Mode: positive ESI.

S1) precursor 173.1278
(42.0332 60) [C2H4N+],
(43.0419 16),
(44.0496 33),
(58.0659 669) [C3H8N+],
(70.0652 641) [C4H8N+],
(71.0656 15),
(72.0809 39),
(84.0445 45) [C4H6NO+],
(84.0808 61) [C5H10N+],
(85.0274 89) [C4H5O2+],
(98.0838 60),
(98.0946 58),
(112.0998 154),
(113.1073 999) [C6H13N2+],
(113.1447 27),
(116.0698 52) [C5H10NO2+],
(124.0743 30),
(127.1220 280) [C7H15N2+],
(131.0819 31),
(141.9850 13),
(145.0798 22),
(145.0958 24),
(146.0208 39),
(173.1266 19) [C8H17N2O2+ (precursor)]
Interpretation: Likely formula C8H16N2O2 ([M+H]+, ion C8H17N2O2+). Elutes at 1028 s.
Structure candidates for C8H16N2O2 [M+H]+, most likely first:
- 2-(1,4-dimethylpiperazin-2-yl)acetic acid, CN1CCN(C)C(CC(=O)O)C1, p=41%
- other, p=59%

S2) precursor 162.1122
(41.0395 42) [C3H5+],
(43.0184 628) [C2H3O+],
(44.0492 10),
(45.0578 16),
(55.0543 11),
(57.0339 158) [C3H5O+],
(58.0656 40),
(59.0728 24),
(60.0813 995) [C3H10N+],
(61.0281 19),
(85.0284 653) [C4H5O2+],
(102.0913 533) [C5H12NO+],
(103.0389 999) [C4H7O3+],
(162.1119 460) [C7H16NO3+ (precursor)]
Interpretation: Ion formula C7H16NO3+; adduct and structure open. Class: Organonitrogen compounds. Elutes at 1032 s.

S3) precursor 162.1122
(41.0395 45) [C3H5+],
(43.0186 531) [C2H3O+],
(44.0495 19),
(57.0339 135) [C3H5O+],
(58.0657 13),
(59.0733 60),
(60.0813 999) [C3H10N+],
(61.0294 24),
(85.0286 657) [C4H5O2+],
(102.0914 456) [C5H12NO+],
(103.0390 989) [C4H7O3+],
(162.1120 528) [C7H16NO3+ (precursor)]
Interpretation: Ion formula C7H16NO3+; adduct and structure open. Class: Organonitrogen compounds. Elutes at 1034 s.

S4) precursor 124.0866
(42.0346 456) [C2H4N+],
(43.0374 38),
(55.0175 48),
(56.0489 309) [C3H6N+],
(66.0325 59) [C4H4N+],
(67.0179 56),
(80.0480 15),
(82.0531 76),
(83.0606 999) [C4H7N2+],
(96.0651 86),
(97.0755 40),
(106.0638 36),
(107.0592 259) [C6H7N2+],
(107.1220 12),
(109.0635 33),
(124.0865 810) [C6H10N3+ (precursor)]
Interpretation: Ion formula C6H10N3+; adduct and structure open. Elutes at 1038 s.

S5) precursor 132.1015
(41.0398 27),
(44.0502 125) [C2H6N+],
(44.9781 23),
(58.0657 989) [C3H8N+],
(59.0733 558),
(60.0812 438) [C3H10N+],
(65.0332 92),
(67.9336 20),
(70.0640 58) [C4H8N+],
(73.0291 187) [C3H5O2+],
(86.0585 31),
(90.0533 49),
(91.0527 50),
(132.1014 999) [C6H14NO2+ (precursor)]
Interpretation: Ion formula C6H14NO2+; adduct and structure open. Class: Organonitrogen compounds. Elutes at 1038 s.
Structure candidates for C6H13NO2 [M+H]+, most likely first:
- Beta-alanine betaine, C[N+](C)(C)CCC(=O)[O-], p=44%
- other, p=56%

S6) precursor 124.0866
(42.0344 602) [C2H4N+],
(43.0171 9),
(56.0498 107) [C3H6N+],
(59.0614 19),
(78.0335 9) [C5H4N+],
(81.0426 24),
(82.0505 21),
(83.0595 595) [C4H7N2+],
(93.0410 42),
(95.0283 44),
(95.0600 24) [C5H7N2+],
(96.0661 91),
(96.0979 10),
(107.0599 145) [C6H7N2+],
(108.0678 61),
(124.0866 999) [C6H10N3+ (precursor)]
Interpretation: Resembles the [M+H]+ spectrum of 2,3,5-Trimethylpyrazine (Cc1cnc(C)c(C)n1, m/z 123.0917); the precursor differs by +N -CH. (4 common, 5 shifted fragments) So [M+H]+ of C6H9N3. Treat the relationship as a lead only. Elutes at 1039 s.

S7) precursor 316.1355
(45.0450 115),
(57.0701 87) [C4H9+],
(83.0095 82) [C2H4NaO2+],
(85.1007 132) [C6H13+],
(102.0904 90) [C5H12NO+],
(113.0216 165) [C3H6NaO3+],
(121.0998 85),
(143.0304 650) [C4H8NaO4+],
(154.0788 122),
(169.0551 130),
(173.0416 91) [C5H10NaO5+],
(196.0923 860),
(201.0612 109),
(202.0664 304),
(218.1155 332),
(226.1040 58) [C9H17NNaO4+],
(236.1234 227) [C11H19NNaO3+],
(243.0571 61),
(254.1355 95) [C11H21NNaO4+],
(258.0689 135),
(270.1513 70),
(271.0497 589),
(272.1472 58) [C11H23NNaO5+],
(280.1170 225),
(288.0747 169),
(298.1244 177) [C12H21NNaO6+],
(299.0436 93),
(316.1355 999) [C12H23NNaO7+ (precursor)]
Interpretation: Likely formula C12H23NO7 ([M+Na]+, ion C12H23NNaO7+). Class: Carboxylic acids and derivatives. Elutes at 1044 s.
Structure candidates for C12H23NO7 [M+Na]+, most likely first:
- CC(C)CC(NC(C=O)C(O)C(O)C(O)CO)C(=O)O, p=25%
- CCC(C)C(NC(C=O)C(O)C(O)C(O)CO)C(=O)O (in silico), p=15%
- other, p=60%

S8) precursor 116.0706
(42.0346 396) [C2H4N+],
(42.0623 12),
(43.0425 66),
(44.0504 830) [C2H6N+],
(45.0346 179) [C2H5O+],
(46.0293 96) [CH4NO+],
(55.0410 87),
(56.0504 124) [C3H6N+],
(58.0663 77) [C3H8N+],
(58.9951 104),
(70.0296 46) [C3H4NO+],
(70.0658 999) [C4H8N+],
(70.0965 30),
(71.0711 39),
(116.0699 81) [C5H10NO2+ (precursor)]
Interpretation: Ion formula C5H10NO2+; adduct and structure open. Elutes at 1054 s.

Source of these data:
Organism: Homo sapiens
Acquired on: 6545 Q-TOF LC/MS
Data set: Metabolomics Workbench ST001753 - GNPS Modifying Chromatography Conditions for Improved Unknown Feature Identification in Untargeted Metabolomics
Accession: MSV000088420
